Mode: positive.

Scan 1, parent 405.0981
60.081:3 84.015:4 85.028:5[C4H5O2+] 137.978:3 162.164:4 183.080:21[C13H11O+] 196.206:4 201.091:18[C13H13O2+] 229.086:6[C14H13O3+] 232.928:11 277.119:6 277.797:4 307.130:100[C18H20NaO3+ (loss of H2O4S)] 320.053:3 325.141:78[C18H22NaO4+ (loss of SO3)] 333.255:4
Call: C18H22NaO7S+; most likely C18H22O7S as [M+Na]+. No structure assigned. CE 30.

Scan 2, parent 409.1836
137.060:3 145.101:4 151.111:3 178.227:4 191.107:13[C12H15O2+] 199.021:3 205.122:8[C13H17O2+] 215.105:5[C12H16NaO2+] 233.080:6 233.116:19[C12H18NaO3+] 233.151:100[C13H22NaO2+] 368.034:5 386.044:5
Call: C19H30NaO8+; most likely C19H30O8 as [M+Na]+. No structure assigned. CE 30.

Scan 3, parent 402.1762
79.054:7[C6H7+] 81.070:9[C6H9+] 85.029:41[C4H5O2+] 91.054:49[C7H7+] 93.070:7[C7H9+] 94.891:4 96.097:6 105.033:8[C7H5O+] 105.070:6[C8H9+] 107.086:7[C8H11+] 117.070:17[C9H9+] 121.101:7[C9H13+] 129.070:7[C10H9+] 131.049:8[C9H7O+] 131.085:6[C10H11+] 131.979:5 135.044:22[C8H7O2+] 145.101:100[C11H13+] 173.096:20[C12H13O+] 272.188:7 301.090:6 347.788:6 377.234:7
Call: C18H28NO9+; most likely C18H24O9 as [M+NH4]+. No structure assigned. CE 50.

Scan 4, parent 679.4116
73.029:13[C3H5O2+] 87.044:33[C4H7O2+] 89.060:100[C4H9O2+ (*CCOCCO)] 140.980:4 348.153:3 375.236:5 394.900:5 479.389:4 630.718:4 631.609:5
Call: [M+H]+ of C30H62O16: HO-PEG15-OH, OCCOCCOCCOCCOCCOCCOCCOCCOCCOCCOCCOCCOCCOCCOCCO. CE 80.
Ranked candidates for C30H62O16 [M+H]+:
  HO-PEG15-OH, OCCOCCOCCOCCOCCOCCOCCOCCOCCOCCOCCOCCOCCOCCOCCO (98%)
  none of these (2%)

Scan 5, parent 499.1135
239.952:2 323.083:5 341.091:70 364.107:7 383.101:12 404.838:2 439.092:3[C15H13F2N8O6+ (loss of C2H4O2)] 453.048:4 481.104:3[C17H15F2N8O7+ (loss of H2O)] 499.113:100[precursor]
Call: Formula C17H16F2N8O8 ([M+H]+), rings plus double bonds: 13. No structure assigned. CE 10.

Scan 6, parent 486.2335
70.950:3 73.028:3 79.054:6[C6H7+] 81.070:10[C6H9+] 85.029:100[C4H5O2+] 91.054:5[C7H7+] 93.070:6[C7H9+] 105.070:7[C8H9+] 127.937:3 141.018:4 143.879:4 144.102:4 191.960:3 194.217:3 222.239:3 227.822:3 233.018:3 234.022:3 238.795:3 285.063:3 331.767:3 372.877:3 479.672:3
Call: Ion formula C23H36NO10+; adduct and structure open. CE 60.

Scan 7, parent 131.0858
56.965:6 59.990:2 61.040:2 71.929:4 85.048:5 88.004:7 88.027:3 91.054:75[C7H7+ (loss of C3H4)] 97.033:9 99.034:8 100.076:6 103.007:2 103.054:10[C8H7+ (loss of C2H4)] 106.038:3 107.951:7 108.039:20 115.054:4[C9H7+ (loss of CH4)] 115.964:2 116.062:17[C9H8+•] 117.044:4 125.961:3 129.070:15 131.086:100[precursor]
Call: Ion formula C10H11+; adduct and structure open. CE 25.

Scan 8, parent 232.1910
84.960:5 91.054:4 102.970:3 155.975:4 158.097:3 172.170:100[C10H22NO+ (loss of C2H4O2)] 174.128:41 186.091:5 208.955:11 232.191:5[precursor]
Call: Ion formula C12H26NO3+; adduct and structure open. Likely class: Carboxylic acids and derivatives. CE 30.

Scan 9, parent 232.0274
110.060:14[C6H8NO+] 151.063:4 152.071:100[C8H10NO2+ (*Oc1ccc(NC(C)=O)cc1)] 153.074:7 232.027:47[precursor]
Call: [M+H]+ of C8H9NO5S: Paracetamol sulfate, CC(=O)Nc1ccc(OS(=O)(=O)O)cc1. Likely class: Organic sulfuric acids and derivatives. CE 20.
Ranked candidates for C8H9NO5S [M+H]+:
  Paracetamol sulfate, CC(=O)Nc1ccc(OS(=O)(=O)O)cc1 (91%)
  none of these (9%)

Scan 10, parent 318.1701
135.117:2 196.133:58[C11H18NO2+] 295.090:3 318.170:100[precursor]
Call: Ion formula C18H24NO4+; adduct and structure open. Likely class: Benzene and substituted derivatives. CE 20.

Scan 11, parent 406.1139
178.228:5 195.138:3 213.055:50[C13H9O3+] 260.136:4 389.086:100[C19H17O9+ (loss of NH3)] 406.109:6[precursor]
Call: Tentative composition C19H20NO9+. CE 10.

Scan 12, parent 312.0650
85.029:22[C4H5O2+] 99.055:38[C4H7N2O+] 106.053:35[C6H6N2+•] 108.044:14[C6H6NO+] 133.101:23[C10H13+] 134.060:4[C8H8NO+] 137.096:12[C9H13O+] 145.007:8[C4H5N2O2S+] 146.071:4[C8H8N3+] 147.055:58[C8H7N2O+] 148.063:100[C8H8N2O+•] 159.055:6[C9H7N2O+] 160.050:9[C8H6N3O+] 161.071:18[C9H9N2O+] 165.066:5[C8H9N2O2+] 169.086:7[C9H13O3+] 172.006:11[C6H6NO3S+] 186.066:6[C10H8N3O+] 187.074:14[C10H9N3O+•] 188.082:52[C10H10N3O+] 190.084:21 191.143:14 193.007:6[C8H5N2O2S+] 196.006:19[C8H6NO3S+] 204.076:6[C10H10N3O2+] 214.017:5[C8H8NO4S+ (loss of C4H6N2O)] 232.133:7 244.092:5 248.900:7 253.107:7 271.045:8 284.172:6 288.928:6 289.056:10 289.075:5 312.065:49[precursor]
Call: C12H14N3O5S+; most likely C12H13N3O5S as [M+H]+. No structure assigned. Likely class: Benzene and substituted derivatives. CE 20.

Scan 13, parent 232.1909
55.054:19[C4H7+] 56.049:11[C3H6N+] 56.965:22 58.065:6[C3H8N+] 62.060:7[C2H8NO+] 67.054:4[C5H7+] 69.070:48[C5H9+] 70.065:6[C4H8N+] 74.060:32[C3H8NO+] 79.054:5[C6H7+] 84.081:7[C5H10N+] 84.960:9 91.054:15[C7H7+] 98.060:6[C5H8NO+] 105.070:16[C8H9+] 116.985:6 118.065:6 119.049:5 128.143:7[C8H18N+] 132.081:21 144.081:6 145.089:5 147.044:6 148.076:6 152.965:10 154.159:10[C10H20N+ (loss of C2H6O3)] 158.082:5 158.096:5 159.104:6 170.976:5 172.076:6 172.170:100[C10H22NO+ (loss of C2H4O2)] 174.128:30 176.070:6 178.215:6 207.912:6
Call: C12H26NO3+; most likely C12H25NO3 as [M+H]+. No structure assigned. CE 50.

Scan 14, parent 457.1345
56.965:9 85.028:11[C4H5O2+] 91.054:8[C7H7+] 117.070:17[C9H9+] 118.971:5 119.086:12[C9H11+] 133.065:8[C9H9O+] 135.080:9[C9H11O+] 145.101:10[C11H13+] 147.080:7[C10H11O+] 153.054:6[C8H9O3+] 161.060:18[C10H9O2+] 163.068:4 165.054:6[C9H9O3+] 175.076:8[C11H11O2+] 177.092:6[C11H13O2+] 179.070:100[C10H11O3+] 182.976:5 191.071:6[C11H11O3+] 193.086:11[C11H13O3+] 203.070:7[C12H11O3+] 211.271:4 221.081:39[C12H13O4+] 269.108:5 392.191:6 425.016:5 442.243:6
Call: Ion formula C20H25O12+; adduct and structure open. CE 60.

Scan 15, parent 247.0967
86.990:3 97.101:7 105.001:8 129.066:6 136.076:3 201.091:37[C13H13O2+ (loss of CH2O2)] 215.070:93[C13H11O3+ (loss of CH4O)] 219.104:3 247.097:100[precursor]
Call: Ion formula C14H15O4+; adduct and structure open. CE 10.
Ranked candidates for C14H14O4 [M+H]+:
  4-methoxy-3,5-dimethyl-4,6-dihydrofuro[3,2-g]chromen-7-one, COC1C2=C(C)CC(=O)OC2=Cc2occ(C)c21 (10%)
  COC1C=CCC2C(=O)C3=C(CCC3=O)C(=O)C12 (4%)
  none of these (86%)

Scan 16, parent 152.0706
110.060:12[C6H8NO+ (loss of C2H2O)] 111.968:1 134.060:2[C8H8NO+ (loss of H2O)] 152.071:100[precursor]
Call: Ion formula C8H10NO2+; adduct and structure open. May be an in-source fragment. CE 10.

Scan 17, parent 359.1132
85.029:15[C4H5O2+] 113.024:4 141.019:54[C6H5O4+] 145.102:14[C11H13+] 173.097:100[C12H13O+] 183.102:4 185.097:4 191.107:19[C12H15O2+] 201.091:8[C13H13O2+] 219.102:13[C13H15O3+] 259.027:9 267.103:6[C17H15O3+ (loss of C2H4O4)] 269.118:5[C17H17O3+ (loss of C2H2O4)] 277.037:4 295.097:4[C18H15O4+ (loss of CH2O2 + H2O)] 313.109:4 317.070:3 318.073:18 336.084:4 359.116:12[precursor]
Call: Ion formula C19H19O7+; adduct and structure open. CE 25.

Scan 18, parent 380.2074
60.081:1[C3H10N+] 177.128:1[C12H17O+] 275.128:8[C16H19O4+] 380.207:100[precursor]
Call: Ion formula C20H30NO6+; adduct and structure open. CE 15.

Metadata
Species named by the depositors: Homo sapiens
Dataset: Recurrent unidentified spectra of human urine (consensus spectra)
